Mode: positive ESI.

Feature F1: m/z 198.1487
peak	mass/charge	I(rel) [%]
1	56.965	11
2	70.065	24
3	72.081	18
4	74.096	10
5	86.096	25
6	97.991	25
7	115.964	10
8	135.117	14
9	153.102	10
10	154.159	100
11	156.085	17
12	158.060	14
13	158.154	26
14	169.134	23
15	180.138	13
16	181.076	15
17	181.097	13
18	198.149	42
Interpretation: Composition C11H20NO2+; not identified further. Confidence 0.98. tR 547 s.
Peak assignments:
- 70.065 C4H8N+
- 72.081 C4H10N+
- 74.096 C4H12N+
- 86.096 C5H12N+
- 135.117 C10H15+ loss of CH5NO2
- 154.159 C10H20N+ loss of CO2
- 180.138 C11H18NO+ loss of H2O
- 198.149 C11H20NO2+ (precursor)

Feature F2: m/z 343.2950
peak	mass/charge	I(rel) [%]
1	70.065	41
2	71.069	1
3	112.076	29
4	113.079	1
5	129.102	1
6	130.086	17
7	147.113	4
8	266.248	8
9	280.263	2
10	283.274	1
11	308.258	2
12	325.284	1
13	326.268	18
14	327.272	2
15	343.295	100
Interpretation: Composition C19H39N2O3+; not identified further. Confidence 0.96. tR 581 s.
Peak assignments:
- 70.065 C4H8N+
- 112.076 C6H10NO+
- 130.086 C6H12NO2+
- 147.113 C6H15N2O2+
- 266.248 C17H32NO+ loss of C2H7NO2
- 308.258 C19H34NO2+ loss of H2O + NH3
- 326.268 C19H36NO3+ loss of NH3
- 343.295 C19H39N2O3+ (precursor)

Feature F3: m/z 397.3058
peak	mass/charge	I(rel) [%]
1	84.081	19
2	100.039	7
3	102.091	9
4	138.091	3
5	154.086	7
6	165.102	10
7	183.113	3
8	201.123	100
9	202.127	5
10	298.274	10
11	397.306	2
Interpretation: Tentative composition C22H41N2O4+. Confidence 0.65. tR 576 s.
Peak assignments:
- 84.081 C5H10N+
- 100.039 C4H6NO2+
- 102.091 C5H12NO+
- 154.086 C8H12NO2+
- 165.102 C9H13N2O+
- 201.123 C9H17N2O3+
- 298.274 C18H36NO2+ loss of C4H5NO2
- 397.306 C22H41N2O4+ (precursor)

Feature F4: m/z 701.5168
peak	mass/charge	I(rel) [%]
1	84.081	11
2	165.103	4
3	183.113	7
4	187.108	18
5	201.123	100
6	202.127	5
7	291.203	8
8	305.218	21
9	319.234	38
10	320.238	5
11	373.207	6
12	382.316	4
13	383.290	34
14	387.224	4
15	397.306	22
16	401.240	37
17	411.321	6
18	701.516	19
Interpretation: Ion C35H69N6O8+, likely [M+H]+ of C35H68N6O8; structure open. Likely class: Fatty Acyls. Confidence 0.96. tR 595 s.
Ranked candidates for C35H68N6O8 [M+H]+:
- CC(C)CCCCCCCCC(=O)N(O)CCCCCNC(=O)CCC(=O)N(O)CCCCCNC(=O)CCC(=O)N(O)CCCCCN (in silico) 12%
- CCCCCCCCCCCC(=O)N(O)CCCCCNC(=O)CCC(=O)N(O)CCCCCNC(=O)CCC(=O)N(O)CCCCCN (in silico) 7%
- not listed 81%
Peak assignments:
- 84.081 C5H10N+
- 165.103 C9H13N2O+
- 183.113 C9H15N2O2+
- 187.108 C8H15N2O3+
- 201.123 C9H17N2O3+
- 291.203 C12H27N4O4+
- 305.218 C13H29N4O4+
- 319.234 C14H31N4O4+
- 373.207 C16H29N4O6+
- 382.316 C20H40N5O2+
- 383.290 C21H39N2O4+
- 397.306 C22H41N2O4+
- 401.240 C18H33N4O6+
- 411.321 C23H43N2O4+
- 701.516 C35H69N6O8+ (precursor)

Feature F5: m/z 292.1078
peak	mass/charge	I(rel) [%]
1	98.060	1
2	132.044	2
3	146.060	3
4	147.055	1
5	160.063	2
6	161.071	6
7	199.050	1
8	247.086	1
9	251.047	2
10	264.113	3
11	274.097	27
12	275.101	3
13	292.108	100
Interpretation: Ion C17H14N3O2+, likely [M+H]+ of C17H13N3O2; structure open. Likely class: Diazanaphthalenes. Confidence 0.96. tR 571 s.
Ranked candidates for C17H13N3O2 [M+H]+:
- O=C1Nc2ccccc2C1Cc1nc2ccccc2c(=O)[nH]1 (in silico) 16%
- O=c1c2ccccc2nc2n1C1Nc3ccccc3C1(O)C2 5%
- not listed 79%
Peak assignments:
- 132.044 C8H6NO+
- 146.060 C9H8NO+
- 161.071 C9H9N2O+
- 199.050 C11H7N2O2+ loss of C6H7N
- 264.113 C16H14N3O+ loss of CO
- 274.097 C17H12N3O+ loss of H2O
- 292.108 C17H14N3O2+ (precursor)

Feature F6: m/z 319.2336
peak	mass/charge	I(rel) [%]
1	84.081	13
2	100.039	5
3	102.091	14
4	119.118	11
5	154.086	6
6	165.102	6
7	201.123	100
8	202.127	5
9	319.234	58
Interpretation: Ion C14H31N4O4+, likely [M+H]+ of C14H30N4O4; structure open. Confidence 0.92. tR 577 s.
Ranked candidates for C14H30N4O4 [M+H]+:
- NCCCCCN(O)C(=O)CCC(=O)NCCCCCNO (in silico) 17%
- NCCCCCN(O)C(=O)CCC(=O)N(O)CCCCCN (in silico) 4%
- not listed 79%
Peak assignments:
- 84.081 C5H10N+
- 100.039 C4H6NO2+
- 102.091 C5H12NO+
- 119.118 C5H15N2O+
- 154.086 C8H12NO2+
- 165.102 C9H13N2O+
- 201.123 C9H17N2O3+
- 319.234 C14H31N4O4+ (precursor)

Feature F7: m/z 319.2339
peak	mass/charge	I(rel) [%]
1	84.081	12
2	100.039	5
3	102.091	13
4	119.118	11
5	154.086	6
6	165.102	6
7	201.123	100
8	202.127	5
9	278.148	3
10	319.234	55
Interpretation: Ion C14H31N4O4+, likely [M+H]+ of C14H30N4O4; structure open. Confidence 0.91. tR 556 s.
Ranked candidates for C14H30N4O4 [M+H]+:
- NCCCCCN(O)C(=O)CCC(=O)NCCCCCNO (in silico) 17%
- NCCCCCN(O)C(=O)CCC(=O)N(O)CCCCCN (in silico) 4%
- not listed 79%
Peak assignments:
- 84.081 C5H10N+
- 100.039 C4H6NO2+
- 102.091 C5H12NO+
- 119.118 C5H15N2O+
- 154.086 C8H12NO2+
- 165.102 C9H13N2O+
- 201.123 C9H17N2O3+
- 319.234 C14H31N4O4+ (precursor)

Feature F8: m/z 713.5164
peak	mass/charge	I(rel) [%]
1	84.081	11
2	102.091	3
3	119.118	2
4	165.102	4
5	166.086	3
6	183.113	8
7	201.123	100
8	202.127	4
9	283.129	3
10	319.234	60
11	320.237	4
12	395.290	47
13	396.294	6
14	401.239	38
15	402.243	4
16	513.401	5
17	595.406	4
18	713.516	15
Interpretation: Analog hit: a known compound | CCCCCCCCCCCCCC(=O)N(O)CCCCCNC(=O)CCC(=O)N(O)CCCCCNC(=O)CCC(=O)N(O)CCCCCN | [M+H]+ | delta -16.0313 | -CH4. Formula C36H68N6O8, [M+H]+. The link is tentative. tR 565 s.
Peak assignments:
- 165.102 C9H13N2O+
- 183.113 C9H15N2O2+
- 201.123 C9H17N2O3+
- 283.129 C13H19N2O5+
- 395.290 C22H39N2O4+
- 401.239 C18H33N4O6+
- 595.406 C31H55N4O7+
- 713.516 C36H69N6O8+ (precursor)

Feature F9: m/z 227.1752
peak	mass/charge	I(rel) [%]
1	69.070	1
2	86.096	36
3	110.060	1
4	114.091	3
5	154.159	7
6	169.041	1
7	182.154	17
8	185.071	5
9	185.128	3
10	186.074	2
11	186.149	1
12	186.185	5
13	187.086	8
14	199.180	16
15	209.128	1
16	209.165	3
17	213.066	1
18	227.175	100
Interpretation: Ion C12H23N2O2+, likely [M+H]+ of C12H22N2O2; structure open. Confidence 0.94. tR 586 s.
Ranked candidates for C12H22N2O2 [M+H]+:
- Cyclo(L-leucyl-leucyl), CC(C)CC1NC(=O)C(CC(C)C)NC1=O 51%
- Cyclo-(Leu-Ile), CCC(C)C1N=C(O)C(CC(C)C)N=C1O 4%
- not listed 45%
Peak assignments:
- 86.096 C5H12N+
- 114.091 C6H12NO+
- 154.159 C10H20N+ loss of C2H3NO2
- 182.154 C11H20NO+ loss of CH3NO
- 185.128 C9H17N2O2+ loss of C3H6
- 199.180 C11H23N2O+ loss of CO
- 209.165 C12H21N2O+ loss of H2O
- 227.175 C12H23N2O2+ (precursor)

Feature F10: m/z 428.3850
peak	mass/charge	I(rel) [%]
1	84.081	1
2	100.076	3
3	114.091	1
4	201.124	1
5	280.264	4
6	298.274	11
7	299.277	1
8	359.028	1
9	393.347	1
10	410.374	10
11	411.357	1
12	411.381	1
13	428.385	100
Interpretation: Tentative composition C24H50N3O3+. Confidence 0.82. tR 538 s.
Peak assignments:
- 84.081 C5H10N+
- 100.076 C5H10NO+
- 114.091 C6H12NO+
- 201.124 C9H17N2O3+
- 280.264 C18H34NO+
- 298.274 C18H36NO2+
- 393.347 C24H45N2O2+ loss of H2O + NH3
- 410.374 C24H48N3O2+ loss of H2O
- 411.357 C24H47N2O3+ loss of NH3
- 428.385 C24H50N3O3+ (precursor)

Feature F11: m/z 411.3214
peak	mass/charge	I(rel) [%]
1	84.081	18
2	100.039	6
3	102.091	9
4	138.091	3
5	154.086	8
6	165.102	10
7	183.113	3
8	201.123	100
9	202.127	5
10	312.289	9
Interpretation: Composition C23H43N2O4+; not identified further. Confidence 0.94. tR 589 s.
Peak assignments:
- 84.081 C5H10N+
- 100.039 C4H6NO2+
- 102.091 C5H12NO+
- 154.086 C8H12NO2+
- 165.102 C9H13N2O+
- 201.123 C9H17N2O3+
- 312.289 C19H38NO2+ loss of C4H5NO2

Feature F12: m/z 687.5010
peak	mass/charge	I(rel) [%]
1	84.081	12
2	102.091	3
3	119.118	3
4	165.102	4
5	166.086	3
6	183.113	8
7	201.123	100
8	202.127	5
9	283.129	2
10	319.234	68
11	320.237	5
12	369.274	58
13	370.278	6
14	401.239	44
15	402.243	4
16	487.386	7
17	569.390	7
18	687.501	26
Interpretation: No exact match. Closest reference: a known compound, CCCCCCCCCCCCCC(=O)N(O)CCCCCNC(=O)CCC(=O)N(O)CCCCCNC(=O)CCC(=O)N(O)CCCCCN ([M+H]+ 729.5484), shifted by -42.0470 (-C3H6). That gives C34H66N6O8 ([M+H]+). Reads as C3H6 fewer (shorter chain). The link is tentative. tR 553 s.
Peak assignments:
- 165.102 C9H13N2O+
- 183.113 C9H15N2O2+
- 201.123 C9H17N2O3+
- 283.129 C13H19N2O5+
- 369.274 C20H37N2O4+
- 401.239 C18H33N4O6+
- 569.390 C29H53N4O7+
- 687.501 C34H67N6O8+ (precursor)

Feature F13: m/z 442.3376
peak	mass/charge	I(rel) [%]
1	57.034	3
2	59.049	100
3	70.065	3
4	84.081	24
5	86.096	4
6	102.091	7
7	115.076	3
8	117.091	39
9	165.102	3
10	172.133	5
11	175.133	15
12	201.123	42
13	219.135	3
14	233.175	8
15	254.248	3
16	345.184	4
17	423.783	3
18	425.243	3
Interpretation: Composition C21H48NO8+; not identified further. Likely class: Organooxygen compounds. Confidence 0.96. tR 582 s.
Peak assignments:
- 59.049 C3H7O+
- 117.091 C6H13O2+
- 172.133 C9H18NO2+
- 175.133 C9H19O3+
- 233.175 C12H25O4+

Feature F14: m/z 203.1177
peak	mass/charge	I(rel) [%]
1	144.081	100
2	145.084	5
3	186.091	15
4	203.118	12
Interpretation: Ion C12H15N2O+, likely [M+H]+ of C12H14N2O; structure open. Likely class: Indoles and derivatives. Confidence 0.97. tR 546 s.
Ranked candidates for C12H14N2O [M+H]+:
- N-Acetyltryptamine, CC(=O)NCCc1c[nH]c2ccccc12 19%
- not listed 81%
Peak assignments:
- 144.081 C10H10N+ loss of C2H5NO
- 186.091 C12H12NO+ loss of NH3
- 203.118 C12H15N2O+ (precursor)

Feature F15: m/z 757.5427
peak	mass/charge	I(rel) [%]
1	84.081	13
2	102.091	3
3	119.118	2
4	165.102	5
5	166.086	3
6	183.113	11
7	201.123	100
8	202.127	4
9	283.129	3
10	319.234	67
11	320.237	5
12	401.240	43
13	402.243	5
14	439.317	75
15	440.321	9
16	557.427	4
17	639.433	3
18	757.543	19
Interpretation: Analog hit: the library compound | CCCCCCCCCCCCCC(=O)N(O)CCCCCNC(=O)CCC(=O)N(O)CCCCCNC(=O)CCC(=O)N(O)CCCCCN | [M+H]+ | delta +27.9949 | +CO. Likely C38H72N6O9, observed as [M+H]+. Treat the relationship as a lead only. tR 550 s.
Peak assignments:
- 165.102 C9H13N2O+
- 183.113 C9H15N2O2+
- 201.123 C9H17N2O3+
- 401.240 C18H33N4O6+
- 439.317 C24H43N2O5+
- 639.433 C33H59N4O8+
- 757.543 C38H73N6O9+ (precursor)

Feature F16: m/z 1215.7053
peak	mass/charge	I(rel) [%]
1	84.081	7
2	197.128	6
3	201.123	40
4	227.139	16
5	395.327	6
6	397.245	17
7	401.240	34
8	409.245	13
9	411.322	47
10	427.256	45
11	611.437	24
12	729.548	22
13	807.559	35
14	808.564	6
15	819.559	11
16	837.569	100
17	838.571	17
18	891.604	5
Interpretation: Unassigned. tR 573 s.

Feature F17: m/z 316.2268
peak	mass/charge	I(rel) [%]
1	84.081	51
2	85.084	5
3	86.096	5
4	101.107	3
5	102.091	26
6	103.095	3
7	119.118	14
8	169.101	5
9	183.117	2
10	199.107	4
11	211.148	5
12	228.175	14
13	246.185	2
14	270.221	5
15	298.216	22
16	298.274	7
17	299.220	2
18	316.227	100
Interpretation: Composition C20H30NO2+; not identified further. Confidence 0.99. tR 576 s.
Peak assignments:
- 84.081 C5H10N+
- 86.096 C5H12N+
- 102.091 C5H12NO+
- 169.101 C13H13+
- 183.117 C14H15+
- 211.148 C16H19+
- 228.175 C16H22N+ loss of C4H8O2
- 246.185 C16H24NO+ loss of C4H6O
- 270.221 C19H28N+ loss of CH2O2
- 298.216 C20H28NO+ loss of H2O
- 316.227 C20H30NO2+ (precursor)

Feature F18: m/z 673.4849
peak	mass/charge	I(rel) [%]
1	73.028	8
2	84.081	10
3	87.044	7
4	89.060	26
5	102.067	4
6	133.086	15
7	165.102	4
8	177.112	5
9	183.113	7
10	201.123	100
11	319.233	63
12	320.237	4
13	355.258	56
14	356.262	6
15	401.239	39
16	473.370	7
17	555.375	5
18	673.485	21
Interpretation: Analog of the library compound (CCCCCCCCCCCCCC(=O)N(O)CCCCCNC(=O)CCC(=O)N(O)CCCCCNC(=O)CCC(=O)N(O)CCCCCN); mass difference -56.0626, -C4H8. Formula C33H64N6O8, [M+H]+. Treat the relationship as a lead only. tR 544 s.
Peak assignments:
- 165.102 C9H13N2O+
- 183.113 C9H15N2O2+
- 201.123 C9H17N2O3+
- 355.258 C19H35N2O4+
- 401.239 C18H33N4O6+
- 555.375 C28H51N4O7+
- 673.485 C33H65N6O8+ (precursor)

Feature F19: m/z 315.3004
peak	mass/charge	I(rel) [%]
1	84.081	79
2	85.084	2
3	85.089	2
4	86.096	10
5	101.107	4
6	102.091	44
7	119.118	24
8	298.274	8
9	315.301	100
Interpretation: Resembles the [M+H]+ spectrum of Lys-C13:0 (CCCCCCCCCCCCC(=O)NC(CCCCN)C(=O)O, m/z 343.2955); the precursor differs by -CO. Formula C18H38N2O2, [M+H]+. Treat the relationship as a lead only. tR 579 s.
Peak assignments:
- 84.081 C5H10N+
- 101.107 C5H13N2+
- 102.091 C5H12NO+
- 119.118 C5H15N2O+
- 315.301 C18H39N2O2+ (precursor)

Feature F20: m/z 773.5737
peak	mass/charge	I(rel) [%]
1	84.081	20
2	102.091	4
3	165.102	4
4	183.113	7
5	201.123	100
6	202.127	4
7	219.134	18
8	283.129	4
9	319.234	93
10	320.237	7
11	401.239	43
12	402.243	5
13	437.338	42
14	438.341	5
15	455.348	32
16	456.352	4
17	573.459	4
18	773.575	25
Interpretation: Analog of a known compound (CCCCCCCCCCCCCC(=O)N(O)CCCCCNC(=O)CCC(=O)N(O)CCCCCNC(=O)CCC(=O)N(O)CCCCCN); mass difference +44.0262, +C2H4O. Likely C39H76N6O9, observed as [M+H]+. The scaffold is a hypothesis. tR 557 s.
Peak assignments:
- 165.102 C9H13N2O+
- 183.113 C9H15N2O2+
- 201.123 C9H17N2O3+
- 401.239 C18H33N4O6+
- 455.348 C25H47N2O5+
- 573.459 C30H61N4O6+
- 773.575 C39H77N6O9+ (precursor)

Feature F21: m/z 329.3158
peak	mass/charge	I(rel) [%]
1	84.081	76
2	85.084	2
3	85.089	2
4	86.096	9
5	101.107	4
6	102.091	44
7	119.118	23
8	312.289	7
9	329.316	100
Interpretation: Level 3: related to the [M+H]+ ion of Lys-C14:0, CCCCCCCCCCCCCC(=O)NC(CCCCN)C(=O)O, with -CO (-27.9949 Da). Formula C19H40N2O2, [M+H]+. The scaffold is a hypothesis. tR 595 s.
Peak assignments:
- 84.081 C5H10N+
- 101.107 C5H13N2+
- 102.091 C5H12NO+
- 119.118 C5H15N2O+
- 329.316 C19H41N2O2+ (precursor)

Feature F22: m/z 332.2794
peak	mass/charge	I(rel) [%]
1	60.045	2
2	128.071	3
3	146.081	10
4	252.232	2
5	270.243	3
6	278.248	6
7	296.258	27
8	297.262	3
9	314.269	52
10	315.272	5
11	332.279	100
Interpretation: Ion C18H38NO4+, likely [M+H]+ of C18H37NO4; structure open. Confidence 0.96. tR 552 s.
Ranked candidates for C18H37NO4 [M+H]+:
- CCCCCCCCCCCCC(O)C1NC(CO)C(O)C1O 21%
- batzellaside A, CCCCCCCCCCC(O)CC1CC(O)C(O)C(CO)N1 18%
- 1-dodecyl-2-(hydroxymethyl)piperidine-3,4,5-triol, CCCCCCCCCCCCN1CC(O)C(O)C(O)C1CO 7%
- CCCCCCCCCCC(O)CC1NC(CO)C(O)CC1O (in silico) 3%
- not listed 51%
Peak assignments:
- 128.071 C6H10NO2+
- 146.081 C6H12NO3+
- 252.232 C16H30NO+ loss of C2H8O3
- 270.243 C16H32NO2+ loss of C2H6O2
- 278.248 C18H32NO+ loss of 3 H2O
- 296.258 C18H34NO2+ loss of 2 H2O
- 314.269 C18H36NO3+ loss of H2O
- 332.279 C18H38NO4+ (precursor)

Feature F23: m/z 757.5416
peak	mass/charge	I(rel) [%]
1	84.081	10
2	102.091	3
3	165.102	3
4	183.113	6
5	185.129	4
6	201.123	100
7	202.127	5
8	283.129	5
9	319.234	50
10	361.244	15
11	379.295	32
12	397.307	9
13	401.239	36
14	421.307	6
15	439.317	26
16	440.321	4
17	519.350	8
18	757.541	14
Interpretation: Tentative composition C38H73N6O9+. Confidence 0.58. tR 579 s.
Peak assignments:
- 84.081 C5H10N+
- 183.113 C9H15N2O2+
- 201.123 C9H17N2O3+
- 283.129 C13H19N2O5+
- 319.234 C14H31N4O4+
- 361.244 C16H33N4O5+
- 379.295 C22H39N2O3+
- 401.239 C18H33N4O6+
- 421.307 C24H41N2O4+
- 439.317 C24H43N2O5+
- 519.350 C23H47N6O7+
- 757.541 C38H73N6O9+ (precursor)

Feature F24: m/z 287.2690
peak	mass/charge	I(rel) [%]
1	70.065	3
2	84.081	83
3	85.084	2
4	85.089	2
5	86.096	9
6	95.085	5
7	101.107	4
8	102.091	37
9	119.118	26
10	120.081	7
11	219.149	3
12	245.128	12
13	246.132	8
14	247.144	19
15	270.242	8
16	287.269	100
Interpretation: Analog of Lys-C11:0 (CCCCCCCCCCC(=O)NC(CCCCN)C(=O)O); mass difference -27.9949, -CO. Ion C16H35N2O2+, neutral C16H34N2O2. The link is tentative. tR 555 s.
Peak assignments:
- 84.081 C5H10N+
- 95.085 C7H11+
- 101.107 C5H13N2+
- 102.091 C5H12NO+
- 119.118 C5H15N2O+
- 287.269 C16H35N2O2+ (precursor)

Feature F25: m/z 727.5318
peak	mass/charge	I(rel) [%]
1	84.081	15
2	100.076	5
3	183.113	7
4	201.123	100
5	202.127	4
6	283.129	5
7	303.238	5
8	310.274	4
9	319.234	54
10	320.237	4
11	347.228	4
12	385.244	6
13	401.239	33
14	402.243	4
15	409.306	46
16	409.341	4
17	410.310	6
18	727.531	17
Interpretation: Level 3: related to the [M+H]+ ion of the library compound, CCCCCCCCCCCCCC(=O)N(O)CCCCCNC(=O)CCC(=O)N(O)CCCCCNC(=O)CCC(=O)N(O)CCCCCN, with -H2 (-2.0157 Da). Likely C37H70N6O8, observed as [M+H]+. Probably two fewer hydrogens (one more ring or double bond); the site is not known. The link is tentative. tR 580 s.
Peak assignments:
- 183.113 C9H15N2O2+
- 201.123 C9H17N2O3+
- 283.129 C13H19N2O5+
- 310.274 C19H36NO2+
- 401.239 C18H33N4O6+
- 409.306 C23H41N2O4+
- 727.531 C37H71N6O8+ (precursor)

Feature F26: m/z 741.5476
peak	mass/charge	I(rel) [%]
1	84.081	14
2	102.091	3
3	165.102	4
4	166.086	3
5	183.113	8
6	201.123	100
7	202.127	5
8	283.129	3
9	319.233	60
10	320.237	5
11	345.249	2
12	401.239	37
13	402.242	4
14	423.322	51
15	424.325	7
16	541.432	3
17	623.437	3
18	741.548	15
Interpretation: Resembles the [M+H]+ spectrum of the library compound (CCCCCCCCCCCCCC(=O)N(O)CCCCCNC(=O)CCC(=O)N(O)CCCCCNC(=O)CCC(=O)N(O)CCCCCN, m/z 729.5484); the precursor differs by +C. Formula C38H72N6O8, [M+H]+. The formula is firmer than the structure. tR 585 s.
Peak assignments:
- 165.102 C9H13N2O+
- 183.113 C9H15N2O2+
- 201.123 C9H17N2O3+
- 283.129 C13H19N2O5+
- 401.239 C18H33N4O6+
- 423.322 C24H43N2O4+
- 623.437 C33H59N4O7+
- 741.548 C38H73N6O8+ (precursor)

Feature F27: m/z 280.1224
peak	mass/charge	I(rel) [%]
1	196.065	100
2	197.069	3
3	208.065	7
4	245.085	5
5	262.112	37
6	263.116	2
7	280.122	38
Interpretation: Ion C12H18N5OS+, likely [M+H]+ of C12H17N5OS; structure open. Confidence 0.97. tR 544 s.
Ranked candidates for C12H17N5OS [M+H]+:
- CSc1nc(NCC=C(C)CO)c2c(ncn2C)n1 19%
- CSc1nc(NCC=C(C)CO)c2ncn(C)c2n1 (in silico) 6%
- CSc1nc(N(C)CC=C(C)CO)c2[nH]cnc2n1 (in silico) 4%
- not listed 71%
Peak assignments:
- 196.065 C7H10N5S+ loss of C5H8O
- 208.065 C8H10N5S+ loss of C4H8O
- 245.085 C12H13N4S+ loss of H2O + NH3
- 262.112 C12H16N5S+ loss of H2O
- 280.122 C12H18N5OS+ (precursor)

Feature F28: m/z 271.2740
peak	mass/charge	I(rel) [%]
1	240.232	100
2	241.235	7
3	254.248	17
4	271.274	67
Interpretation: Ion C16H35N2O+, likely [M+H]+ of C16H34N2O; structure open. Confidence 1.00. tR 566 s.
Ranked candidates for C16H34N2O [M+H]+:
- N-[3-(methylamino)propyl]dodecanamide, CCCCCCCCCCCC(=O)NCCCNC 30%
- N-(3-aminopropyl)-N-methyldodecanamide, CCCCCCCCCCCC(=O)N(C)CCCN 7%
- not listed 63%
Peak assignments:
- 240.232 C15H30NO+ loss of CH5N
- 254.248 C16H32NO+ loss of NH3
- 271.274 C16H35N2O+ (precursor)

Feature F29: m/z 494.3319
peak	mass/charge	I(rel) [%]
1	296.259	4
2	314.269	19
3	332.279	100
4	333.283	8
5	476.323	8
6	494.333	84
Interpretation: Ion C24H48NO9+, likely [M+H]+ of C24H47NO9; structure open. Likely class: Fatty Acyls. Confidence 0.97. tR 542 s.
Peak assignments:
- 314.269 C18H36NO3+
- 332.279 C18H38NO4+
- 476.323 C24H46NO8+ loss of H2O
- 494.333 C24H48NO9+ (precursor)

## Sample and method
Organism: Micromonospora chokoriensis
Mass spectrometer: Q Exactive
Preparation in this study: Bligh and Dyer liquid-liquid extraction of agar-grown cultures; dried lower layer reconstituted in methanol; LC-MS/MS on Q Exactive.
This injection: extract: Bligh and Dyer extraction, lower layer, methanol reconstituted; medium: A1 agar; method: Q Exactive
Project: Micromonospora DesFerrioxamines
Repository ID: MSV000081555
